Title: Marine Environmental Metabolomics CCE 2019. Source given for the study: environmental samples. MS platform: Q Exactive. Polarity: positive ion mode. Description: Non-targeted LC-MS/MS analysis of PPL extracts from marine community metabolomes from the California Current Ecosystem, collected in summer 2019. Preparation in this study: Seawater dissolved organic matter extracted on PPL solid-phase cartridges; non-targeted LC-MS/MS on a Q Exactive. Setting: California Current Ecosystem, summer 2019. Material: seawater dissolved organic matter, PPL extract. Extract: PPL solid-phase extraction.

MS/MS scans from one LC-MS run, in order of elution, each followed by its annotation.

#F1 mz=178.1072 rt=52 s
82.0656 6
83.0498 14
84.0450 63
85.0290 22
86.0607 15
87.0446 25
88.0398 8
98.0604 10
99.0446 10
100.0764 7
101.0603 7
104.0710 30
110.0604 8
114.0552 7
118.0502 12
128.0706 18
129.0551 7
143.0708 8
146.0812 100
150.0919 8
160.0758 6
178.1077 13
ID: Composition C7H16NO4+; not identified further. Class: Organooxygen compounds.
Peak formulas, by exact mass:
- 82.0656: C5H8N+
- 83.0498: C5H7O+
- 84.0450: C4H6NO+
- 85.0290: C4H5O2+
- 86.0607: C4H8NO+
- 87.0446: C4H7O2+
- 88.0398: C3H6NO2+
- 98.0604: C5H8NO+
- 99.0446: C5H7O2+
- 100.0764: C5H10NO+
- 101.0603: C5H9O2+
- 104.0710: C4H10NO2+
- 110.0604: C6H8NO+
- 114.0552: C5H8NO2+
- 118.0502: C4H8NO3+
- 128.0706: C6H10NO2+
- 129.0551: C6H9O3+
- 143.0708: C7H11O3+
- 146.0812: C6H12NO3+
- 178.1077: precursor

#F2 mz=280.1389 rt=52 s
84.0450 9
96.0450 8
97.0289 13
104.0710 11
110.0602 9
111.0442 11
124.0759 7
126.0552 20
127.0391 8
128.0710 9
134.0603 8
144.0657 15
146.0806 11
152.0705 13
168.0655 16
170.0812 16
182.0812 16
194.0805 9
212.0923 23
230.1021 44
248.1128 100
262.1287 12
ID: Ion C11H22NO7+, likely [M+H]+ of C11H21NO7; structure open. Class: Organooxygen compounds.
Peak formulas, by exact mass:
- 84.0450: C4H6NO+
- 96.0450: C5H6NO+
- 97.0289: C5H5O2+
- 104.0710: C4H10NO2+
- 110.0602: C6H8NO+
- 111.0442: C6H7O2+
- 124.0759: C7H10NO+
- 126.0552: C6H8NO2+
- 127.0391: C6H7O3+
- 128.0710: C6H10NO2+
- 134.0603: C8H8NO+
- 144.0657: C6H10NO3+
- 152.0705: C8H10NO2+
- 168.0655: C8H10NO3+
- 170.0812: C8H12NO3+
- 182.0812: C9H12NO3+
- 212.0923: C10H14NO4+
- 248.1128: C10H18NO6+
- 262.1287: C11H20NO6+

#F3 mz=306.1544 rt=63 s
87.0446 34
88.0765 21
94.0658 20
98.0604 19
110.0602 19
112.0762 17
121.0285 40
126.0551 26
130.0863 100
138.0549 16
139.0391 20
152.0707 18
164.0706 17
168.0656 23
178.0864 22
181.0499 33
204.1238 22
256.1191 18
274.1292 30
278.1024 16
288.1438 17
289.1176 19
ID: Composition C13H24NO7+; not identified further.
Peak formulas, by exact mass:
- 87.0446: C4H7O2+
- 88.0765: C4H10NO+
- 94.0658: C6H8N+
- 98.0604: C5H8NO+
- 110.0602: C6H8NO+
- 112.0762: C6H10NO+
- 121.0285: C7H5O2+
- 126.0551: C6H8NO2+
- 130.0863: C6H12NO2+
- 138.0549: C7H8NO2+
- 139.0391: C7H7O3+
- 152.0707: C8H10NO2+
- 164.0706: C9H10NO2+
- 168.0656: C8H10NO3+
- 178.0864: C10H12NO2+
- 204.1238: C9H18NO4+
- 256.1191: C12H18NO5+
- 274.1292: C12H20NO6+

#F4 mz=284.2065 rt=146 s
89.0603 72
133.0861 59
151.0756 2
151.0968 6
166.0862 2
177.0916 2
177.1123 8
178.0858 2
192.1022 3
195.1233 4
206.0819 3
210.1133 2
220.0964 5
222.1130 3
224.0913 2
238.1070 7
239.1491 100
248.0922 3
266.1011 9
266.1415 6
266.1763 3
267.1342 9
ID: Ion C12H30NO6+, likely [M+NH4]+ of C12H26O6; structure open. Class: Organooxygen compounds.
Peak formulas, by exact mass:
- 89.0603: C4H9O2+
- 133.0861: C6H13O3+
- 151.0968: C6H15O4+
- 195.1233: C8H19O5+
- 239.1491: C10H23O6+
Chance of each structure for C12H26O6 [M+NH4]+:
- 0.41 3,6,9,12,15-Pentaoxaheptadecan-1-ol, CCOCCOCCOCCOCCOCCO
- 0.59 other

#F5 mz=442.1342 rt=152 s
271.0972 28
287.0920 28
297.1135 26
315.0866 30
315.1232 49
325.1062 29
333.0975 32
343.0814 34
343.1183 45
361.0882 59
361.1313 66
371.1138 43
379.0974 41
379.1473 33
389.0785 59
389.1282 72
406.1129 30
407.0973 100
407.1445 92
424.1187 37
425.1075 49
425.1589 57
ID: Unknown.

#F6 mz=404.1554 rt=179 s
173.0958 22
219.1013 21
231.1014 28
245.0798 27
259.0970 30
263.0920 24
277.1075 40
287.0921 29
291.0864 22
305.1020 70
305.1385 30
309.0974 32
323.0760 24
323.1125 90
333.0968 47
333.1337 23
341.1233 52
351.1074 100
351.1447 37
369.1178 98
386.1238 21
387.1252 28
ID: Unknown.

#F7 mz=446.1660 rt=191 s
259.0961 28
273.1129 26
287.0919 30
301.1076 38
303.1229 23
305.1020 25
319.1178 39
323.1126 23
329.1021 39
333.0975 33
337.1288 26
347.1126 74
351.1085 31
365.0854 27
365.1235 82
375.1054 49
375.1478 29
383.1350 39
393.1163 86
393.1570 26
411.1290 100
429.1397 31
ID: Ion C19H28NO11+, likely [M+NH4]+ of C19H24O11; structure open.
Peak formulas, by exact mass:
- 273.1129: C16H17O4+
- 287.0919: C16H15O5+
- 301.1076: C17H17O5+
- 303.1229: C17H19O5+
- 319.1178: C17H19O6+
- 323.1126: C16H19O7+
- 333.0975: C17H17O7+
- 337.1288: C17H21O7+
- 351.1085: C17H19O8+
- 365.1235: C18H21O8+
- 383.1350: C18H23O9+
- 411.1290: C19H23O10+
- 429.1397: C19H25O11+

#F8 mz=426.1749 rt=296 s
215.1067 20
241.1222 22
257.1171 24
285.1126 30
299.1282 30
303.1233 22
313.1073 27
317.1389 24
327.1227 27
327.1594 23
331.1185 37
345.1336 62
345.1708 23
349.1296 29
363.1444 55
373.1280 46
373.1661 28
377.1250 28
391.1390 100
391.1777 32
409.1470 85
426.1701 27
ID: Ion C20H28NO9+, likely [M+NH4]+ of C20H24O9; structure open.
Peak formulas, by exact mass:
- 215.1067: C14H15O2+
- 241.1222: C16H17O2+
- 257.1171: C16H17O3+
- 285.1126: C17H17O4+
- 299.1282: C18H19O4+
- 303.1233: C17H19O5+
- 313.1073: C18H17O5+
- 317.1389: C18H21O5+
- 331.1185: C18H19O6+
- 345.1336: C19H21O6+
- 349.1296: C18H21O7+
- 363.1444: C19H23O7+
- 377.1250: C19H21O8+
- 391.1390: C20H23O8+

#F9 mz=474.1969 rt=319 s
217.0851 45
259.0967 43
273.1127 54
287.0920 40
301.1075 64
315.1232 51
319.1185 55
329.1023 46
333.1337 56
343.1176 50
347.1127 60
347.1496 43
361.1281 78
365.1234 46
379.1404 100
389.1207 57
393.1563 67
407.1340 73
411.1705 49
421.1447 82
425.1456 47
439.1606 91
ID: Ion C21H32NO11+, likely [M+NH4]+ of C21H28O11; structure open.
Peak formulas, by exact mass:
- 259.0967: C15H15O4+
- 315.1232: C18H19O5+
- 329.1023: C18H17O6+
- 333.1337: C18H21O6+
- 347.1127: C18H19O7+
- 347.1496: C19H23O6+
- 365.1234: C18H21O8+
- 379.1404: C19H23O8+
- 393.1563: C20H25O8+
- 407.1340: C20H23O9+
- 425.1456: C20H25O10+
- 439.1606: C21H27O10+

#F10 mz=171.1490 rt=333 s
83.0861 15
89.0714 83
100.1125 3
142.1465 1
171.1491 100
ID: Ion C9H19N2O+, likely [M+H]+ of C9H18N2O; structure open.
Peak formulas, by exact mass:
- 83.0861: C6H11+
- 89.0714: C3H9N2O+
- 171.1491: precursor
Chance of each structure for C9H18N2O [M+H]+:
- 0.08 2-amino-N-cyclohexylpropanamide, CC(N)C(=O)NC1CCCCC1
- 0.04 2-(methylamino)-N-(1-methylcyclopentyl)acetamide, CNCC(=O)NC1(C)CCCC1
- 0.04 1-Cyclohexyl-3-ethylurea, CCNC(=O)NC1CCCCC1
- 0.84 other

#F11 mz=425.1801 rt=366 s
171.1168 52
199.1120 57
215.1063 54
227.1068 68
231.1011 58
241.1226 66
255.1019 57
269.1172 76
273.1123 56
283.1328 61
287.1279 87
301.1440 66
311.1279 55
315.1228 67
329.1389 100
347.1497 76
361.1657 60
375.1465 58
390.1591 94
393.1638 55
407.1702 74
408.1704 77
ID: Ion C21H29O9+, likely [M+H]+ of C21H28O9; structure open.
Peak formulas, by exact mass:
- 171.1168: C13H15+
- 199.1120: C14H15O+
- 227.1068: C15H15O2+
- 241.1226: C16H17O2+
- 273.1123: C16H17O4+
- 287.1279: C17H19O4+
- 301.1440: C18H21O4+
- 311.1279: C19H19O4+
- 315.1228: C18H19O5+
- 329.1389: C19H21O5+
- 347.1497: C19H23O6+
- 361.1657: C20H25O6+

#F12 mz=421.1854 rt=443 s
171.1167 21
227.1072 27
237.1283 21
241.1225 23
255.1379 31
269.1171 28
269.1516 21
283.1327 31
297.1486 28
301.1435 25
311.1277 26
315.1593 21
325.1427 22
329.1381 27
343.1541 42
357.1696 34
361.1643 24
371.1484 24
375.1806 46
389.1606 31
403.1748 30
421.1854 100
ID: Ion C22H29O8+, likely [M+H]+ of C22H28O8; structure open.
Peak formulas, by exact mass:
- 171.1167: C13H15+
- 227.1072: C15H15O2+
- 237.1283: C17H17O+
- 241.1225: C16H17O2+
- 255.1379: C17H19O2+
- 297.1486: C19H21O3+
- 315.1593: C19H23O4+
- 375.1806: C21H27O6+
- 389.1606: C21H25O7+
- 421.1854: precursor

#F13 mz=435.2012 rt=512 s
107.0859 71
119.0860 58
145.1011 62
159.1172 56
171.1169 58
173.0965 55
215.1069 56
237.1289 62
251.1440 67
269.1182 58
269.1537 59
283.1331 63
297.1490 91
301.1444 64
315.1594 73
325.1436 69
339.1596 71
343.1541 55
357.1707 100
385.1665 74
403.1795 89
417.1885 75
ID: Composition C23H31O8+; not identified further.
Peak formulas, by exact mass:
- 107.0859: C8H11+
- 119.0860: C9H11+
- 145.1011: C11H13+
- 159.1172: C12H15+
- 171.1169: C13H15+
- 173.0965: C12H13O+
- 215.1069: C14H15O2+
- 237.1289: C17H17O+
- 251.1440: C18H19O+
- 269.1182: C17H17O3+
- 269.1537: C18H21O2+
- 283.1331: C18H19O3+
- 297.1490: C19H21O3+
- 301.1444: C18H21O4+
- 315.1594: C19H23O4+
- 325.1436: C20H21O4+
- 339.1596: C21H23O4+
- 357.1707: C21H25O5+
- 385.1665: C22H25O6+

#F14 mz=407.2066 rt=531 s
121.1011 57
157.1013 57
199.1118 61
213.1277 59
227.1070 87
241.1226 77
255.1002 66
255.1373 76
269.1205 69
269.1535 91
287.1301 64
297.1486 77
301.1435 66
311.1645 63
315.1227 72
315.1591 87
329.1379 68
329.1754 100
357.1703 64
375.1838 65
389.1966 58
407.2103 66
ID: Ion C22H31O7+, likely [M+H]+ of C22H30O7; structure open.
Peak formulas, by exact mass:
- 121.1011: C9H13+
- 157.1013: C12H13+
- 199.1118: C14H15O+
- 213.1277: C15H17O+
- 227.1070: C15H15O2+
- 241.1226: C16H17O2+
- 297.1486: C19H21O3+
- 311.1645: C20H23O3+
- 329.1754: C20H25O4+
- 357.1703: C21H25O5+
- 389.1966: C22H29O6+
- 407.2103: precursor

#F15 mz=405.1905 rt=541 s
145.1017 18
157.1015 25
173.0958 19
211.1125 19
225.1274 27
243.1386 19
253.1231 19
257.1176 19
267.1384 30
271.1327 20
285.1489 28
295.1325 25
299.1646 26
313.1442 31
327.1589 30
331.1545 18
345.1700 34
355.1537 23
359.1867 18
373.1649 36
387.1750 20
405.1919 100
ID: Composition C22H29O7+; not identified further.
Peak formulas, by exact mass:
- 145.1017: C11H13+
- 157.1015: C12H13+
- 173.0958: C12H13O+
- 211.1125: C15H15O+
- 225.1274: C16H17O+
- 243.1386: C16H19O2+
- 253.1231: C17H17O2+
- 257.1176: C16H17O3+
- 267.1384: C18H19O2+
- 285.1489: C18H21O3+
- 299.1646: C19H23O3+
- 313.1442: C19H21O4+
- 331.1545: C19H23O5+
- 345.1700: C20H25O5+
- 359.1867: C21H27O5+
- 373.1649: C21H25O6+
- 405.1919: precursor

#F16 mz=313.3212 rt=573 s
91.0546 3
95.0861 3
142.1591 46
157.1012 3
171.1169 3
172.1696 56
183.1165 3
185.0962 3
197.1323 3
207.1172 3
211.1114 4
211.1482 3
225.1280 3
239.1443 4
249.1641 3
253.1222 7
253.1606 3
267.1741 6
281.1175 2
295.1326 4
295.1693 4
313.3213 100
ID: Ion C19H41N2O+, likely [M+H]+ of C19H40N2O; structure open. Class: Carboxylic acids and derivatives.
Peak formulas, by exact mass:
- 91.0546: C7H7+
- 95.0861: C7H11+
- 142.1591: C9H20N+
- 172.1696: C10H22NO+
- 313.3213: precursor

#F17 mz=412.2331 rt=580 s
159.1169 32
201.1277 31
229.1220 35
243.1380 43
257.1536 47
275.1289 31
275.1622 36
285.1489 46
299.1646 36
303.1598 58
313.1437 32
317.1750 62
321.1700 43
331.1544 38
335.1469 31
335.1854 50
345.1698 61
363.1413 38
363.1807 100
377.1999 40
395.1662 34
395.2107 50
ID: Ion C21H34NO7+, likely [M+NH4]+ of C21H30O7; structure open.
Peak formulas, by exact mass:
- 159.1169: C12H15+
- 201.1277: C14H17O+
- 285.1489: C18H21O3+
- 299.1646: C19H23O3+
- 303.1598: C18H23O4+
- 313.1437: C19H21O4+
- 317.1750: C19H25O4+
- 321.1700: C18H25O5+
- 331.1544: C19H23O5+
- 363.1807: C20H27O6+

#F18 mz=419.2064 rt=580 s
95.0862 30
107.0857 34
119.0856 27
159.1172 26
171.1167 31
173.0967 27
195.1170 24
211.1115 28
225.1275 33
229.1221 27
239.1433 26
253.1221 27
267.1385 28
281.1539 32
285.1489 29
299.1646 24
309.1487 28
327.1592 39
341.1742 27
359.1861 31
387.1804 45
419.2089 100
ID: Composition C23H31O7+; not identified further.
Peak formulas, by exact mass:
- 95.0862: C7H11+
- 107.0857: C8H11+
- 119.0856: C9H11+
- 159.1172: C12H15+
- 171.1167: C13H15+
- 173.0967: C12H13O+
- 195.1170: C15H15+
- 211.1115: C15H15O+
- 225.1275: C16H17O+
- 229.1221: C15H17O2+
- 239.1433: C17H19O+
- 267.1385: C18H19O2+
- 281.1539: C19H21O2+
- 285.1489: C18H21O3+
- 299.1646: C19H23O3+
- 309.1487: C20H21O3+
- 359.1861: C21H27O5+
- 387.1804: C22H27O6+
- 419.2089: precursor

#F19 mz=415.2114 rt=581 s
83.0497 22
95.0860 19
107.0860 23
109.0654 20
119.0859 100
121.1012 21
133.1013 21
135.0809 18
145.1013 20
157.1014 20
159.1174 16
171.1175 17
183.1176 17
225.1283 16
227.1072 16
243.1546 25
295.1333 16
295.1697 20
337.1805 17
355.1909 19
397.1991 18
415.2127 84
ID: Composition C24H31O6+; not identified further.
Peak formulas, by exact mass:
- 83.0497: C5H7O+
- 95.0860: C7H11+
- 107.0860: C8H11+
- 109.0654: C7H9O+
- 119.0859: C9H11+
- 121.1012: C9H13+
- 133.1013: C10H13+
- 135.0809: C9H11O+
- 145.1013: C11H13+
- 157.1014: C12H13+
- 159.1174: C12H15+
- 171.1175: C13H15+
- 183.1176: C14H15+
- 225.1283: C16H17O+
- 227.1072: C15H15O2+
- 295.1333: C19H19O3+
- 295.1697: C20H23O2+
- 337.1805: C22H25O3+
- 355.1909: C22H27O4+
- 415.2127: precursor

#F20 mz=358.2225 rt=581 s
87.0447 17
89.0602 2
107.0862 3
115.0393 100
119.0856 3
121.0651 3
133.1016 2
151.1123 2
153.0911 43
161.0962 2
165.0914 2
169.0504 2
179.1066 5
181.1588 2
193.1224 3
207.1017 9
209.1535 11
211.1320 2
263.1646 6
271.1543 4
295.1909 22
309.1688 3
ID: Ion C18H32NO6+, likely [M+NH4]+ of C18H28O6; structure open.
Peak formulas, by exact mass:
- 87.0447: C4H7O2+
- 115.0393: C5H7O3+
- 153.0911: C9H13O2+
- 179.1066: C11H15O2+
- 209.1535: C13H21O2+
- 263.1646: C16H23O3+
- 295.1909: C17H27O4+

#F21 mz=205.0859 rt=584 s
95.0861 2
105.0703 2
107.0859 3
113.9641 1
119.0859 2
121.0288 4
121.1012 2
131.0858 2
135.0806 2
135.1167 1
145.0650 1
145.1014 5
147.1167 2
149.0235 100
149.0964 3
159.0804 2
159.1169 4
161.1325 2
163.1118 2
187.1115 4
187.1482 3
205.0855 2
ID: Composition C12H13O3+; not identified further.
Peak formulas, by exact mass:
- 121.0288: C7H5O2+
- 149.0235: C8H5O3+
- 205.0855: precursor

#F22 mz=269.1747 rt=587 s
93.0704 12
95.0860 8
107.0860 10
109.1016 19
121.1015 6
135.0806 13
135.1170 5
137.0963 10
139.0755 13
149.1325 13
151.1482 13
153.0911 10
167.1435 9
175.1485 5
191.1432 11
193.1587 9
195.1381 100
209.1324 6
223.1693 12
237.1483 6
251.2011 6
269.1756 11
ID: Ion C15H25O4+, likely [M+H]+ of C15H24O4; structure open.
Peak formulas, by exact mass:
- 93.0704: C7H9+
- 95.0860: C7H11+
- 107.0860: C8H11+
- 109.1016: C8H13+
- 121.1015: C9H13+
- 135.0806: C9H11O+
- 135.1170: C10H15+
- 137.0963: C9H13O+
- 139.0755: C8H11O2+
- 149.1325: C11H17+
- 151.1482: C11H19+
- 153.0911: C9H13O2+
- 167.1435: C11H19O+
- 175.1485: C13H19+
- 191.1432: C13H19O+
- 193.1587: C13H21O+
- 195.1381: C12H19O2+
- 223.1693: C14H23O2+
- 269.1756: precursor

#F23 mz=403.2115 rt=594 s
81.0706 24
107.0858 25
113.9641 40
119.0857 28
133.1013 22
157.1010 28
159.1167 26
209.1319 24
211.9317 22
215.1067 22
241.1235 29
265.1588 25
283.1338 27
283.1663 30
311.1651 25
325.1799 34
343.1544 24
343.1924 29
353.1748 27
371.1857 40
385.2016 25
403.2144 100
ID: Composition C23H31O6+; not identified further.
Peak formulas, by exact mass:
- 81.0706: C6H9+
- 107.0858: C8H11+
- 119.0857: C9H11+
- 133.1013: C10H13+
- 157.1010: C12H13+
- 159.1167: C12H15+
- 215.1067: C14H15O2+
- 241.1235: C16H17O2+
- 265.1588: C19H21O+
- 283.1338: C18H19O3+
- 311.1651: C20H23O3+
- 343.1544: C20H23O5+
- 343.1924: C21H27O4+
- 371.1857: C22H27O5+
- 385.2016: C23H29O5+
- 403.2144: precursor

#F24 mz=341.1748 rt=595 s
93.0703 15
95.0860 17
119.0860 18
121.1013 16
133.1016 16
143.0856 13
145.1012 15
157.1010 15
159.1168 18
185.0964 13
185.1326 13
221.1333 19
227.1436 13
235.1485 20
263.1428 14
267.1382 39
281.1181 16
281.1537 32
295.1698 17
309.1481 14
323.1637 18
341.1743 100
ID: Composition C21H25O4+; not identified further.
Peak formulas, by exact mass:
- 93.0703: C7H9+
- 95.0860: C7H11+
- 119.0860: C9H11+
- 121.1013: C9H13+
- 133.1016: C10H13+
- 143.0856: C11H11+
- 145.1012: C11H13+
- 157.1010: C12H13+
- 159.1168: C12H15+
- 185.0964: C13H13O+
- 185.1326: C14H17+
- 221.1333: C17H17+
- 227.1436: C16H19O+
- 235.1485: C18H19+
- 267.1382: C18H19O2+
- 281.1181: C18H17O3+
- 281.1537: C19H21O2+
- 295.1698: C20H23O2+
- 341.1743: precursor

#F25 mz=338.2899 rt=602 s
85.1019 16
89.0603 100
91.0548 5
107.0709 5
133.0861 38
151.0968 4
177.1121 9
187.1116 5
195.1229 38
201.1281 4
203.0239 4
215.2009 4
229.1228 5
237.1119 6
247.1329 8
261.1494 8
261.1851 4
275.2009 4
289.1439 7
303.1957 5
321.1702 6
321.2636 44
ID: Ion C17H40NO5+, likely [M+NH4]+ of C17H36O5; structure open. Class: Organooxygen compounds.
Peak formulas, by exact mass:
- 85.1019: C6H13+
- 91.0548: C7H7+
- 107.0709: C4H11O3+
- 195.1229: C8H19O5+
Chance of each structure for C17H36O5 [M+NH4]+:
- 0.34 2-[2-[2-(2-nonoxyethoxy)ethoxy]ethoxy]ethanol, CCCCCCCCCOCCOCCOCCOCCO
- 0.06 2-[2-[2-[2-(7-methyloctoxy)ethoxy]ethoxy]ethoxy]ethanol, CC(C)CCCCCCOCCOCCOCCOCCO
- 0.60 other
